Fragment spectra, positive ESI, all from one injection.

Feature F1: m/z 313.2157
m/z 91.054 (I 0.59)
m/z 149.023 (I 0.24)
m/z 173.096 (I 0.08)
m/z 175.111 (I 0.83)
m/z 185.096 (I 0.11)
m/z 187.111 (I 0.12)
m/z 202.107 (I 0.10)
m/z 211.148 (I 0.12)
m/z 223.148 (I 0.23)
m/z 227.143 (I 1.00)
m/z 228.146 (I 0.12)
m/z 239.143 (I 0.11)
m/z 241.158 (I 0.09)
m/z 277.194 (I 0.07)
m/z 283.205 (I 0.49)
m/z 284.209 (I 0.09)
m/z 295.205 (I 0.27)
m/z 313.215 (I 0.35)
Ion formula C21H29O2+; adduct and structure open. Retention time: 7.0 min.
Peak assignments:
  313.215 precursor
  295.205 C21H27O+ (H2O lost)
  283.205 C20H27O+ (CH2O lost)
  277.194 C21H25+ (2 H2O lost)
  241.158 C17H21O+ (C4H8O lost)
  239.143 C17H19O+ (C4H10O lost)
  227.143 C16H19O+ (C5H10O lost)
  223.148 C17H19+ (C4H10O2 lost)
  211.148 C16H19+
  187.111 C13H15O+
  185.096 C13H13O+
  175.111 C12H15O+
  173.096 C12H13O+
  91.054 C7H7+

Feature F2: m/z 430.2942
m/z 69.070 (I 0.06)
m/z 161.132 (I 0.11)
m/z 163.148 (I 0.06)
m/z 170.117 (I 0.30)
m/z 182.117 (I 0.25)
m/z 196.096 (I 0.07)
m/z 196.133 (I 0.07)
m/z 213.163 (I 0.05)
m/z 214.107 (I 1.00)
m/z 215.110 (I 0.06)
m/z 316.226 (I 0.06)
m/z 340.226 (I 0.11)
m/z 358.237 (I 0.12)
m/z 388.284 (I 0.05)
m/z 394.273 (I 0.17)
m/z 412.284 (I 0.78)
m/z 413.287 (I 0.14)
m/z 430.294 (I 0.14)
Level 2: C26H39NO4 | [M+H]+ | CCC(C)c1c(O)c(C(=O)C2C3C(C)CC(C)CC3C=CC2C2(C)OC2C)c(O)n1C. Retention time: 7.0 min.
Peak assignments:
  430.294 precursor
  412.284 C26H38NO3+ (H2O lost)
  394.273 C26H36NO2+ (2 H2O lost)
  388.284 C24H38NO3+ (C2H2O lost)
  358.237 C22H32NO3+ (*C1C=CC2CC(C)CC(C)C2C1C(=O)c1c(O)c(C(C)CC)n(C)c1O)
  340.226 C22H30NO2+ (C4H10O2 lost)
  316.226 C20H30NO2+
  214.107 C10H16NO4+
  213.163 C16H21+
  196.133 C11H18NO2+
  196.096 C10H14NO3+ (*C(=O)c1c(O)c(C(C)CC)n(C)c1O)
  182.117 C10H16NO2+
  170.117 C9H16NO2+ (*c1c(O)c(C(C)CC)n(C)c1O)
  163.148 C12H19+
  161.132 C12H17+
  69.070 C5H9+

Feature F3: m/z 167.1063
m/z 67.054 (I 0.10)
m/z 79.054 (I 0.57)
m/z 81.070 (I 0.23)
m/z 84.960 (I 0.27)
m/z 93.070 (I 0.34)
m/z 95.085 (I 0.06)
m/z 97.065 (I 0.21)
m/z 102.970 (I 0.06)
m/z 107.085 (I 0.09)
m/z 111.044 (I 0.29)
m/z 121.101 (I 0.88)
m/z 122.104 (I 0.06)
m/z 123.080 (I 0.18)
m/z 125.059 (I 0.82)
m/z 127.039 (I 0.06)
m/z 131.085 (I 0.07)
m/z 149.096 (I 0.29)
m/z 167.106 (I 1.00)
Likely formula C10H14O2 ([M+H]+, ion C10H15O2+). Retention time: 7.1 min.
Structure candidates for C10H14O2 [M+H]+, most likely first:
  Perillic acid, C=C(C)C1CC=C(C(=O)O)CC1 0.20
  myrtenic acid, CC1(C)C2CC=C(C(=O)O)C1C2 0.06
  other 0.74
Peak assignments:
  167.106 precursor
  149.096 C10H13O+ (H2O lost)
  131.085 C10H11+ (2 H2O lost)
  125.059 C7H9O2+ (C3H6 lost)
  123.080 C8H11O+ (C2H4O lost)
  121.101 C9H13+ (CH2O2 lost)
  111.044 C6H7O2+ (C4H8 lost)
  107.085 C8H11+ (C2H4O2 lost)
  97.065 C6H9O+ (C4H6O lost)
  95.085 C7H11+ (C3H4O2 lost)
  93.070 C7H9+ (C3H6O2 lost)
  81.070 C6H9+ (C4H6O2 lost)
  79.054 C6H7+ (C4H8O2 lost)
  67.054 C5H7+

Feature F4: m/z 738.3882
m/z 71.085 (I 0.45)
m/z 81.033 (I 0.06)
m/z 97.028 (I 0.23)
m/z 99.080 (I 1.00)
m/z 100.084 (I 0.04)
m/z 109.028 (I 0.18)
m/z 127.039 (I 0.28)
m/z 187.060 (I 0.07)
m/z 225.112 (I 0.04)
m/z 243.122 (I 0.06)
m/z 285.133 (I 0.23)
Likely formula C34H56O16 ([M+NH4]+, ion C34H60NO16+). Class: Saccharolipids. Retention time: 7.1 min.
Peak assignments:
  285.133 C14H21O6+
  243.122 C12H19O5+
  225.112 C12H17O4+
  187.060 C8H11O5+
  127.039 C6H7O3+
  109.028 C6H5O2+
  99.080 C6H11O+
  97.028 C5H5O2+
  81.033 C5H5O+
  71.085 C5H11+

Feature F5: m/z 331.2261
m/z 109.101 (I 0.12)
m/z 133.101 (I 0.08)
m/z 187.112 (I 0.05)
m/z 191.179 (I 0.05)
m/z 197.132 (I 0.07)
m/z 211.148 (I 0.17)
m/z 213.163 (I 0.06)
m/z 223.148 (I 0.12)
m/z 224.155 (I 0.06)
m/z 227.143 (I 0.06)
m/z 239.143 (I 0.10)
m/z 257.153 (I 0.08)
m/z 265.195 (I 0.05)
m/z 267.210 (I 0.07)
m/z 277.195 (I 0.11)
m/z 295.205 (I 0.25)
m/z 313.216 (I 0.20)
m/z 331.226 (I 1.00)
Likely formula C21H30O3 ([M+H]+, ion C21H31O3+). Retention time: 7.1 min.
Peak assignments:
  331.226 precursor
  313.216 C21H29O2+ (H2O lost)
  295.205 C21H27O+ (2 H2O lost)
  277.195 C21H25+ (3 H2O lost)
  267.210 C20H27+ (CH2O2 + H2O lost)
  265.195 C20H25+ (CH6O3 lost)
  257.153 C17H21O2+ (C4H10O lost)
  227.143 C16H19O+
  224.155 C17H20+•
  213.163 C16H21+
  211.148 C16H19+
  197.132 C15H17+
  191.179 C14H23+
  187.112 C13H15O+
  133.101 C10H13+
  109.101 C8H13+

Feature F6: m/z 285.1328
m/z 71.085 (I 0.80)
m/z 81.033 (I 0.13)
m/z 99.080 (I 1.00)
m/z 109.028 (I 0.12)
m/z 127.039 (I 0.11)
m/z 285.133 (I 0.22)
Tentative composition C14H21O6+. Retention time: 7.1 min.
Peak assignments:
  285.133 precursor
  127.039 C6H7O3+
  109.028 C6H5O2+
  99.080 C6H11O+
  81.033 C5H5O+
  71.085 C5H11+

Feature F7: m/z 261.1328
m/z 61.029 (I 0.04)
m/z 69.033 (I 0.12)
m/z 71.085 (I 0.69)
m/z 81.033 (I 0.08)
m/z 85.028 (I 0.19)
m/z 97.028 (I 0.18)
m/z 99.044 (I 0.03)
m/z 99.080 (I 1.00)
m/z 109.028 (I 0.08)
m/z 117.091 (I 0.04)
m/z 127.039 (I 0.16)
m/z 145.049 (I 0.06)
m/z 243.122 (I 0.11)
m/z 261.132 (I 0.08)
Ion formula C12H21O6+; adduct and structure open. Retention time: 7.1 min.
Peak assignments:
  261.132 precursor
  243.122 C12H19O5+ (H2O lost)
  145.049 C6H9O4+
  127.039 C6H7O3+
  109.028 C6H5O2+
  99.080 C6H11O+
  97.028 C5H5O2+
  85.028 C4H5O2+
  81.033 C5H5O+
  71.085 C5H11+
  69.033 C4H5O+
  61.029 C2H5O2+

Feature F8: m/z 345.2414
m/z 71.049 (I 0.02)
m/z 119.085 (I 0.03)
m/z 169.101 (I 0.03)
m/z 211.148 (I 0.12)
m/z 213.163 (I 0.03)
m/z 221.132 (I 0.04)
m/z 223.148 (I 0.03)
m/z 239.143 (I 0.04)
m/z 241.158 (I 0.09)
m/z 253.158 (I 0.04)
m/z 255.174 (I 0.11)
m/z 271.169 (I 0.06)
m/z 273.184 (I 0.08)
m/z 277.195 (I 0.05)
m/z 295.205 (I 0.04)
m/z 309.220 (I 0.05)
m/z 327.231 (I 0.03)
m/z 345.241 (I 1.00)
Ion formula C22H33O3+; adduct and structure open. Retention time: 7.1 min.
Peak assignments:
  345.241 precursor
  327.231 C22H31O2+ (H2O lost)
  309.220 C22H29O+ (2 H2O lost)
  295.205 C21H27O+ (CH6O2 lost)
  277.195 C21H25+ (CH8O3 lost)
  273.184 C18H25O2+ (C4H8O lost)
  271.169 C18H23O2+ (C4H10O lost)
  255.174 C18H23O+ (C4H10O2 lost)
  241.158 C17H21O+
  213.163 C16H21+
  211.148 C16H19+
  169.101 C13H13+
  119.085 C9H11+
  71.049 C4H7O+

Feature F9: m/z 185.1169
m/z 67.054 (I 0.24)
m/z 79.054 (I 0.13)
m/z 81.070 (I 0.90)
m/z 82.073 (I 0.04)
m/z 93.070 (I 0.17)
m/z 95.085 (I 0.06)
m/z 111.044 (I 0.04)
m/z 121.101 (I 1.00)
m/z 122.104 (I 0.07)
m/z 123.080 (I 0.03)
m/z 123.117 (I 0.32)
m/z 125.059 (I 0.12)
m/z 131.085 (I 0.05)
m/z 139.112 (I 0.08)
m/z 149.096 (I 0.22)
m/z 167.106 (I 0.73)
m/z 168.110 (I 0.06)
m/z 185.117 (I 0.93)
Likely formula C10H16O3 ([M+H]+, ion C10H17O3+). Retention time: 7.1 min.
Peak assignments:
  185.117 precursor
  167.106 C10H15O2+ (H2O lost)
  149.096 C10H13O+ (2 H2O lost)
  139.112 C9H15O+ (CH2O2 lost)
  131.085 C10H11+ (3 H2O lost)
  125.059 C7H9O2+ (C3H8O lost)
  123.117 C9H15+ (CH2O3 lost)
  121.101 C9H13+ (CH2O2 + H2O lost)
  111.044 C6H7O2+ (C4H10O lost)
  95.085 C7H11+ (C3H6O3 lost)
  93.070 C7H9+ (C3H8O3 lost)
  81.070 C6H9+
  79.054 C6H7+
  67.054 C5H7+

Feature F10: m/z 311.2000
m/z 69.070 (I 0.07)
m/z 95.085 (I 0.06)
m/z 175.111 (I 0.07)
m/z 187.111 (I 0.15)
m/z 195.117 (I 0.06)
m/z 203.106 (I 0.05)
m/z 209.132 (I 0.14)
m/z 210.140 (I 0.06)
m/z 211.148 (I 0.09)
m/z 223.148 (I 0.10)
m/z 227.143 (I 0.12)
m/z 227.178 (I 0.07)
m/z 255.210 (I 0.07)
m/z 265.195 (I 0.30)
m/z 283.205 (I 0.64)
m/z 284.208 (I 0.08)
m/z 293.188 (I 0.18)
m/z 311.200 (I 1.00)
Ion formula C21H27O2+; adduct and structure open. Retention time: 7.1 min.
Peak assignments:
  311.200 precursor
  283.205 C20H27O+ (CO lost)
  265.195 C20H25+ (CH2O2 lost)
  255.210 C19H27+ (C2O2 lost)
  227.143 C16H19O+ (C5H8O lost)
  223.148 C17H19+ (C4H8O2 lost)
  211.148 C16H19+
  210.140 C16H18+•
  209.132 C16H17+
  203.106 C13H15O2+
  195.117 C15H15+
  187.111 C13H15O+
  175.111 C12H15O+
  95.085 C7H11+
  69.070 C5H9+

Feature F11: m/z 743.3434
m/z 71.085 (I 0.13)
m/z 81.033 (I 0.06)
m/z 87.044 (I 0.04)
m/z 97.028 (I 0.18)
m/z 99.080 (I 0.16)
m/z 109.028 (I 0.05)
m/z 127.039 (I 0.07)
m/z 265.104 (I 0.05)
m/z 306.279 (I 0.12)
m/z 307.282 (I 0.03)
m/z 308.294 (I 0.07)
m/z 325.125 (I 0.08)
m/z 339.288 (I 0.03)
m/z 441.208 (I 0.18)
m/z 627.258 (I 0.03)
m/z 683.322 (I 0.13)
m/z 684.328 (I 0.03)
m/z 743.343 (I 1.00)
Likely formula C34H56O16 ([M+Na]+, ion C34H56NaO16+). Class: Saccharolipids. Retention time: 7.1 min.
Peak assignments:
  743.343 precursor
  683.322 C32H52NaO14+ (C2H4O2 lost)
  441.208 C20H34NaO9+
  339.288 C21H39O3+
  325.125 C14H22NaO7+
  265.104 C12H18NaO5+
  127.039 C6H7O3+
  109.028 C6H5O2+
  99.080 C6H11O+
  97.028 C5H5O2+
  87.044 C4H7O2+
  81.033 C5H5O+
  71.085 C5H11+

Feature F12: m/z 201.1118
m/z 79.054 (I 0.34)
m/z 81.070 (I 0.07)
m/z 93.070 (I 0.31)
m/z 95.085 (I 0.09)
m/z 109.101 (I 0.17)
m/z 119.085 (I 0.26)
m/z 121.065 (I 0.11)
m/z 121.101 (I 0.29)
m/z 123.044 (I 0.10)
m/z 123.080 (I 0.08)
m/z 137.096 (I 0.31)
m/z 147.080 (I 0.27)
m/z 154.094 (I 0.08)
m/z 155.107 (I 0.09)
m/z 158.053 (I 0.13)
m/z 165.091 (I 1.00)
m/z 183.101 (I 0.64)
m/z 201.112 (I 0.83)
Ion formula C10H17O4+; adduct and structure open. Retention time: 7.2 min.
Peak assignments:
  201.112 precursor
  183.101 C10H15O3+ (H2O lost)
  165.091 C10H13O2+ (2 H2O lost)
  155.107 C9H15O2+ (CH2O2 lost)
  147.080 C10H11O+ (3 H2O lost)
  137.096 C9H13O+ (CH2O2 + H2O lost)
  123.080 C8H11O+ (C2H6O3 lost)
  123.044 C7H7O2+ (C3H10O2 lost)
  121.101 C9H13+ (CH4O4 lost)
  121.065 C8H9O+ (C2H8O3 lost)
  119.085 C9H11+ (CH6O4 lost)
  109.101 C8H13+ (C2H4O4 lost)
  95.085 C7H11+
  93.070 C7H9+
  81.070 C6H9+
  79.054 C6H7+

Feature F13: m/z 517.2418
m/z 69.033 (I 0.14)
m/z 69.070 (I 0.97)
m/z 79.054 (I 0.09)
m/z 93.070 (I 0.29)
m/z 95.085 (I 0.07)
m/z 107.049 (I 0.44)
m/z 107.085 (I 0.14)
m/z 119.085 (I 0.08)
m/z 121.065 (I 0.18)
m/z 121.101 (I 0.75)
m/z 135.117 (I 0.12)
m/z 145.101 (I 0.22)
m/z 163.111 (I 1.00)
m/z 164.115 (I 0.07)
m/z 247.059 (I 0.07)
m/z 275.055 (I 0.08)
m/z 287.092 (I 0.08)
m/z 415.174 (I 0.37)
Tentative composition C28H37O9+. Retention time: 7.2 min.
Peak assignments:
  415.174 C23H27O7+
  287.092 C16H15O5+
  275.055 C14H11O6+
  247.059 C13H11O5+
  163.111 C11H15O+
  145.101 C11H13+
  135.117 C10H15+
  121.101 C9H13+
  121.065 C8H9O+
  119.085 C9H11+
  107.085 C8H11+
  107.049 C7H7O+
  95.085 C7H11+
  93.070 C7H9+
  79.054 C6H7+
  69.070 C5H9+
  69.033 C4H5O+

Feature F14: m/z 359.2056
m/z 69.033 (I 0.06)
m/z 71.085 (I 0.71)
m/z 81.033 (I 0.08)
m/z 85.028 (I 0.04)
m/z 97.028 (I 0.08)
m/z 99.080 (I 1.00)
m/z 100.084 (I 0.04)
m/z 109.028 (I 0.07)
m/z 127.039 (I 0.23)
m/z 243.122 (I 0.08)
Ion formula C18H31O7+; adduct and structure open. Retention time: 7.2 min.
Peak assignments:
  243.122 C12H19O5+
  127.039 C6H7O3+
  109.028 C6H5O2+
  99.080 C6H11O+
  97.028 C5H5O2+
  85.028 C4H5O2+
  81.033 C5H5O+
  71.085 C5H11+
  69.033 C4H5O+

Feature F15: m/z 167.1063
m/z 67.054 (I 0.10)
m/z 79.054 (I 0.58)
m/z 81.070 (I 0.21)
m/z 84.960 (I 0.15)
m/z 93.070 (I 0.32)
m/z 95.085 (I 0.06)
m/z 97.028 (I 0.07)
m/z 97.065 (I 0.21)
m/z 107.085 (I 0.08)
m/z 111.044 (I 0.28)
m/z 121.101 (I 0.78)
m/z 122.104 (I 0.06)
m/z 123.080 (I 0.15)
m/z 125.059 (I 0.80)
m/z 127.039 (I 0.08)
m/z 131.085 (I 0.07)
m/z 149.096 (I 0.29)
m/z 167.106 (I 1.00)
Ion formula C10H15O2+; adduct and structure open. Retention time: 7.3 min.
Peak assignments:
  167.106 precursor
  149.096 C10H13O+ (H2O lost)
  131.085 C10H11+ (2 H2O lost)
  125.059 C7H9O2+ (C3H6 lost)
  123.080 C8H11O+ (C2H4O lost)
  121.101 C9H13+ (CH2O2 lost)
  111.044 C6H7O2+ (C4H8 lost)
  107.085 C8H11+ (C2H4O2 lost)
  97.065 C6H9O+ (C4H6O lost)
  97.028 C5H5O2+ (C5H10 lost)
  95.085 C7H11+ (C3H4O2 lost)
  93.070 C7H9+ (C3H6O2 lost)
  81.070 C6H9+ (C4H6O2 lost)
  79.054 C6H7+ (C4H8O2 lost)
  67.054 C5H7+

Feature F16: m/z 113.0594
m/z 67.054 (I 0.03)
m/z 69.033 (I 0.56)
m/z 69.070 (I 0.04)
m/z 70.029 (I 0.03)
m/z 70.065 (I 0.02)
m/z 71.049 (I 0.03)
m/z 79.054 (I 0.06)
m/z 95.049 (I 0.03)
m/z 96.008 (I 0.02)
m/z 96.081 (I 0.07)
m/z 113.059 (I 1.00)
Ion formula C6H9O2+; adduct and structure open. Retention time: 7.3 min.
Structure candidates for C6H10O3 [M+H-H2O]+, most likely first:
  (Hydroxyethyl)methacrylate, C=C(C)C(=O)OCCO 0.39
  other 0.61
Peak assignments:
  113.059 precursor
  95.049 C6H7O+ (H2O lost)
  71.049 C4H7O+ (C2H2O lost)
  69.070 C5H9+ (CO2 lost)
  69.033 C4H5O+ (C2H4O lost)
  67.054 C5H7+ (CH2O2 lost)

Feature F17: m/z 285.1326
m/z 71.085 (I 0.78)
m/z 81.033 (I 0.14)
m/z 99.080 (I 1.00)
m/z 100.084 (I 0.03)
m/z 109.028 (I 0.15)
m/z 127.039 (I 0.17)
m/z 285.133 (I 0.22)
Tentative composition C14H21O6+. Retention time: 7.3 min.
Peak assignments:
  285.133 precursor
  127.039 C6H7O3+
  109.028 C6H5O2+
  99.080 C6H11O+
  81.033 C5H5O+
  71.085 C5H11+

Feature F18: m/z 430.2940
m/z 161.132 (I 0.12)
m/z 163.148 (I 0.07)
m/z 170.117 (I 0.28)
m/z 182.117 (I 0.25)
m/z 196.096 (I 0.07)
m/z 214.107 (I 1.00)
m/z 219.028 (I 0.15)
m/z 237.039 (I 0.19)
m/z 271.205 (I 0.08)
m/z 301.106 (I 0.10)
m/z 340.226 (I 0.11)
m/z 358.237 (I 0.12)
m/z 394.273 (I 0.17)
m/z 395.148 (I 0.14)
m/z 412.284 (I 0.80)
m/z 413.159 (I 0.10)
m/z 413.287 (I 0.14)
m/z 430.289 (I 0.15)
C26H39NO4, [M+H]+: CCC(C)c1c(O)c(C(=O)C2C3C(C)CC(C)CC3C=CC2C2(C)OC2C)c(O)n1C or an isomer (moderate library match). Retention time: 7.3 min.
Peak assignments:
  412.284 C26H38NO3+ (H2O lost)
  394.273 C26H36NO2+ (2 H2O lost)
  358.237 C22H32NO3+ (C4H8O lost)
  340.226 C22H30NO2+ (C4H10O2 lost)
  214.107 C10H16NO4+
  196.096 C10H14NO3+
  182.117 C10H16NO2+
  170.117 C9H16NO2+
  163.148 C12H19+
  161.132 C12H17+

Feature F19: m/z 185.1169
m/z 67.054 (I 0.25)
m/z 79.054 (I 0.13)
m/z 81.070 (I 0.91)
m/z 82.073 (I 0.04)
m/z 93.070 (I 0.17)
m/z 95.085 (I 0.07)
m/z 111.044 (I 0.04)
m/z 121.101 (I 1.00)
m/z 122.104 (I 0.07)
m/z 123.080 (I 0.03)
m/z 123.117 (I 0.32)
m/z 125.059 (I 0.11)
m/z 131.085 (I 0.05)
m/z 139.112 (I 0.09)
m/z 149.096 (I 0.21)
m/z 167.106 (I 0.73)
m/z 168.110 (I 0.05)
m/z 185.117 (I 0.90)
Likely formula C10H16O3 ([M+H]+, ion C10H17O3+). Retention time: 7.3 min.
Peak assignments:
  185.117 precursor
  167.106 C10H15O2+ (H2O lost)
  149.096 C10H13O+ (2 H2O lost)
  139.112 C9H15O+ (CH2O2 lost)
  131.085 C10H11+ (3 H2O lost)
  125.059 C7H9O2+ (C3H8O lost)
  123.117 C9H15+ (CH2O3 lost)
  121.101 C9H13+ (CH2O2 + H2O lost)
  95.085 C7H11+ (C3H6O3 lost)
  93.070 C7H9+ (C3H8O3 lost)
  81.070 C6H9+
  79.054 C6H7+
  67.054 C5H7+

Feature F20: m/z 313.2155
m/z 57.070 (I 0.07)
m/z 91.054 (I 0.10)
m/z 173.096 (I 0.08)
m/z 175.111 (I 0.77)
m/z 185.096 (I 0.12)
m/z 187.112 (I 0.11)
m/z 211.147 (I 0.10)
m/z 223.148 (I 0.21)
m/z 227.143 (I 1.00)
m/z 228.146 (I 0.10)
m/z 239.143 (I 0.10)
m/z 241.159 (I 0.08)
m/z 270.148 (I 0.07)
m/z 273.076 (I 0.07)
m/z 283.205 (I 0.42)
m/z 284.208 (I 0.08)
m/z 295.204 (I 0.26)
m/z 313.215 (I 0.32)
Ion formula C21H29O2+; adduct and structure open. Retention time: 7.4 min.
Peak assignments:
  313.215 precursor
  295.204 C21H27O+ (H2O lost)
  283.205 C20H27O+ (CH2O lost)
  241.159 C17H21O+ (C4H8O lost)
  239.143 C17H19O+ (C4H10O lost)
  227.143 C16H19O+ (C5H10O lost)
  223.148 C17H19+ (C4H10O2 lost)
  211.147 C16H19+
  187.112 C13H15O+
  185.096 C13H13O+
  175.111 C12H15O+
  173.096 C12H13O+
  91.054 C7H7+
  57.070 C4H9+

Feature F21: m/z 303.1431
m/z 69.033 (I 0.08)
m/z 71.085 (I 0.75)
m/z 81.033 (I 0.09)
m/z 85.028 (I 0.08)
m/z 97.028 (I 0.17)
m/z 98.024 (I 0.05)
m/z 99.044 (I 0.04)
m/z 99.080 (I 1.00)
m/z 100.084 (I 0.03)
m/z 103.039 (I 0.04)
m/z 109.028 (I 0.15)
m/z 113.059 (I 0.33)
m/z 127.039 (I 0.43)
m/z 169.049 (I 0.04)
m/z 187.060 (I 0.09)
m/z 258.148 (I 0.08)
Ion formula C14H23O7+; adduct and structure open. Retention time: 7.4 min.
Peak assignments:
  187.060 C8H11O5+
  127.039 C6H7O3+
  113.059 C6H9O2+
  109.028 C6H5O2+
  99.080 C6H11O+
  97.028 C5H5O2+
  85.028 C4H5O2+
  81.033 C5H5O+
  71.085 C5H11+
  69.033 C4H5O+

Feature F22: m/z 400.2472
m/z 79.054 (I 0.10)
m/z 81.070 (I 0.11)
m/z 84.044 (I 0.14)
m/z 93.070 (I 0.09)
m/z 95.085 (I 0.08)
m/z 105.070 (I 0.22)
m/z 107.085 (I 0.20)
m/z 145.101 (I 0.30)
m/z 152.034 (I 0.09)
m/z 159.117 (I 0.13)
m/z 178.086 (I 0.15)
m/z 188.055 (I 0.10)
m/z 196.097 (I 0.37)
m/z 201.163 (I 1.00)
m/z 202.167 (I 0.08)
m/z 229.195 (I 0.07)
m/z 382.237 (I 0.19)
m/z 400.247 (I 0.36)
Neutral formula C24H33NO4 ([M+H]+); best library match Altersetin, SMILES CC=CC=CC1C=CC2CC(C)CCC2C1(C)C(O)=C1C(=O)C(C(C)O)N=C1O. Alternative with the same formula: CC=CC=CC1C=CC2CC(C)CCC2C1(C)C(=O)c1c(O)[nH]c(C(C)O)c1O. Class: Pyrrolines. Retention time: 7.4 min.
Peak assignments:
  400.247 precursor
  382.237 C24H32NO3+ (H2O lost)
  201.163 C15H21+
  196.097 C10H14NO3+
  178.086 C10H12NO2+
  159.117 C12H15+
  152.034 C7H6NO3+
  145.101 C11H13+
  107.085 C8H11+
  105.070 C8H9+
  95.085 C7H11+
  93.070 C7H9+
  84.044 C4H6NO+
  81.070 C6H9+
  79.054 C6H7+

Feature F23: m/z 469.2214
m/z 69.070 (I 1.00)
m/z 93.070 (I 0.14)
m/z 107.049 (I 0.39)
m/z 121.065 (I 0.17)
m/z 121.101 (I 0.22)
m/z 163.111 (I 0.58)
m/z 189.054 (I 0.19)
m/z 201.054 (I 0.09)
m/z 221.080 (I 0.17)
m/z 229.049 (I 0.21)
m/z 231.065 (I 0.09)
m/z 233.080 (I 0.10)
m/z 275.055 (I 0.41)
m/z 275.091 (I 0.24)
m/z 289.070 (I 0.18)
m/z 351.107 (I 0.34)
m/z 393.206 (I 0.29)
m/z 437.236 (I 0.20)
Ion formula C27H33O7+; adduct and structure open. Retention time: 7.4 min.
Peak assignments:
  393.206 C25H29O4+ (C2H4O3 lost)
  289.070 C15H13O6+
  275.091 C15H15O5+
  275.055 C14H11O6+
  233.080 C13H13O4+
  231.065 C13H11O4+
  229.049 C13H9O4+
  221.080 C12H13O4+
  201.054 C12H9O3+
  189.054 C11H9O3+
  163.111 C11H15O+
  121.101 C9H13+
  121.065 C8H9O+
  107.049 C7H7O+
  93.070 C7H9+
  69.070 C5H9+

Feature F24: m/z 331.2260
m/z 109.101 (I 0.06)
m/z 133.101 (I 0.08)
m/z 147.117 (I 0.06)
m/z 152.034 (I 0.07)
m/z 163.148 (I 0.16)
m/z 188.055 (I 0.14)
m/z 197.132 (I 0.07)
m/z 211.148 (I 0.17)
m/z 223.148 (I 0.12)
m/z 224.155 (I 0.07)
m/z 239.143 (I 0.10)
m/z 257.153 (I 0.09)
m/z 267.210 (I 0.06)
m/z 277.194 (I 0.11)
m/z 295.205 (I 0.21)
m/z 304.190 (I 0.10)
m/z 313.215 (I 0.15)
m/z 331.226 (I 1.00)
Ion formula C21H31O3+; adduct and structure open. Retention time: 7.4 min.
Peak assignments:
  331.226 precursor
  313.215 C21H29O2+ (H2O lost)
  295.205 C21H27O+ (2 H2O lost)
  277.194 C21H25+ (3 H2O lost)
  267.210 C20H27+ (CH2O2 + H2O lost)
  257.153 C17H21O2+ (C4H10O lost)
  224.155 C17H20+•
  211.148 C16H19+
  197.132 C15H17+
  163.148 C12H19+
  147.117 C11H15+
  133.101 C10H13+
  109.101 C8H13+

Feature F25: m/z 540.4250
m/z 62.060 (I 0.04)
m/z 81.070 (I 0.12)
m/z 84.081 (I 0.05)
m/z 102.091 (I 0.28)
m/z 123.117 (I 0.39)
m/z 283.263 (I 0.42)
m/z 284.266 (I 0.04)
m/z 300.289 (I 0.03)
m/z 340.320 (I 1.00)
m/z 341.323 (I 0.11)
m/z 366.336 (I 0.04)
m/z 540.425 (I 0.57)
Ion formula C31H58NO6+; adduct and structure open. Class: Fatty Acyls. Retention time: 7.4 min.
Peak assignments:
  540.425 precursor
  366.336 C23H44NO2+
  340.320 C21H42NO2+
  283.263 C18H35O2+
  123.117 C9H15+
  102.091 C5H12NO+
  84.081 C5H10N+
  81.070 C6H9+
  62.060 C2H8NO+

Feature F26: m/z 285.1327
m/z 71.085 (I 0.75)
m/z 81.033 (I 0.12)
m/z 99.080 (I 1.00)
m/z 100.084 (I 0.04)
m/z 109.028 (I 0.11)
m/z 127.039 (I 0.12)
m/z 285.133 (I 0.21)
Tentative composition C14H21O6+. Retention time: 7.4 min.
Peak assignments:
  285.133 precursor
  127.039 C6H7O3+
  109.028 C6H5O2+
  99.080 C6H11O+
  81.033 C5H5O+
  71.085 C5H11+

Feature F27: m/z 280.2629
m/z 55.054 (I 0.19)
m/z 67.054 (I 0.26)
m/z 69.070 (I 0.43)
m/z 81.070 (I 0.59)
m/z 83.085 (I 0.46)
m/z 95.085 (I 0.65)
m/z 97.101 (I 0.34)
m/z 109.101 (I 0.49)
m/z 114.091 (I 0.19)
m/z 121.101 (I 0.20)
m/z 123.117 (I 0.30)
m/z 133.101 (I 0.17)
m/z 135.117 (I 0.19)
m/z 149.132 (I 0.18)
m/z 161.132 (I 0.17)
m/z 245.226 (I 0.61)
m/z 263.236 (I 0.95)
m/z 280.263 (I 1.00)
Ion formula C18H34NO+; adduct and structure open. Class: Fatty Acyls. Retention time: 7.4 min.
Peak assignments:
  280.263 precursor
  263.236 C18H31O+ (NH3 lost)
  245.226 C18H29+ (H2O + NH3 lost)
  149.132 C11H17+
  135.117 C10H15+
  133.101 C10H13+
  123.117 C9H15+
  121.101 C9H13+
  114.091 C6H12NO+
  109.101 C8H13+
  97.101 C7H13+
  95.085 C7H11+
  83.085 C6H11+
  81.070 C6H9+
  69.070 C5H9+
  67.054 C5H7+
  55.054 C4H7+

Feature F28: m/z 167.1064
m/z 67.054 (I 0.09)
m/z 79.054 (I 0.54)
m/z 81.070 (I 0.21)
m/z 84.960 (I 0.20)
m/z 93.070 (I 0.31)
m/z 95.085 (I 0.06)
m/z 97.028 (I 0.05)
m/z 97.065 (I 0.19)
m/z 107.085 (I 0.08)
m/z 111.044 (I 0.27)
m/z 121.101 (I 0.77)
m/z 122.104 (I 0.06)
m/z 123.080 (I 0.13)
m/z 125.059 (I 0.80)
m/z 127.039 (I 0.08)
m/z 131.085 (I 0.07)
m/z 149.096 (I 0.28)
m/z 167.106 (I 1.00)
Ion formula C10H15O2+; adduct and structure open. Retention time: 7.5 min.
Peak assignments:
  167.106 precursor
  149.096 C10H13O+ (H2O lost)
  131.085 C10H11+ (2 H2O lost)
  125.059 C7H9O2+ (C3H6 lost)
  123.080 C8H11O+ (C2H4O lost)
  121.101 C9H13+ (CH2O2 lost)
  111.044 C6H7O2+ (C4H8 lost)
  107.085 C8H11+ (C2H4O2 lost)
  97.065 C6H9O+ (C4H6O lost)
  97.028 C5H5O2+ (C5H10 lost)
  95.085 C7H11+ (C3H4O2 lost)
  93.070 C7H9+ (C3H6O2 lost)
  81.070 C6H9+ (C4H6O2 lost)
  79.054 C6H7+ (C4H8O2 lost)
  67.054 C5H7+

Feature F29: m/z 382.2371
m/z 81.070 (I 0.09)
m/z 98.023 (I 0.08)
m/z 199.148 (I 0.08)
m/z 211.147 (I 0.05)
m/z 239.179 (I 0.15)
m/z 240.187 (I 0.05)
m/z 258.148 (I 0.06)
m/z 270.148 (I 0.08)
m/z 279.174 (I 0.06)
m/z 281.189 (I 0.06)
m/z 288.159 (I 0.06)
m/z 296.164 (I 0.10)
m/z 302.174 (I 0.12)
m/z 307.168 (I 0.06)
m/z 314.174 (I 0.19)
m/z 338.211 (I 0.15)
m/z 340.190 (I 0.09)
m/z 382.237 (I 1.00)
Ion formula C24H32NO3+; adduct and structure open. Retention time: 7.5 min.
Peak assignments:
  382.237 precursor
  340.190 C21H26NO3+ (C3H6 lost)
  338.211 C22H28NO2+ (C2H4O lost)
  314.174 C19H24NO3+ (C5H8 lost)
  307.168 C21H23O2+ (C3H9NO lost)
  302.174 C18H24NO3+ (C6H8 lost)
  296.164 C19H22NO2+ (C5H10O lost)
  288.159 C17H22NO3+ (C7H10 lost)
  281.189 C20H25O+
  279.174 C20H23O+
  270.148 C17H20NO2+
  258.148 C16H20NO2+
  240.187 C18H24+•
  239.179 C18H23+
  211.147 C16H19+
  199.148 C15H19+
  98.023 C4H4NO2+
  81.070 C6H9+

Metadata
Organism: Alternaria
Mass spectrometer: Q Exactive
Study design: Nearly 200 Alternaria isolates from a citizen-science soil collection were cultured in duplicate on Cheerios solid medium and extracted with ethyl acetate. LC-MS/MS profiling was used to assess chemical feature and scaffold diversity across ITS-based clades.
Time: 3 weeks
Material: fungal culture extract
Extract: ethyl acetate
Method: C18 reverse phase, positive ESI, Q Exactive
Data set: Chemical and Genetic Fungal Diversity
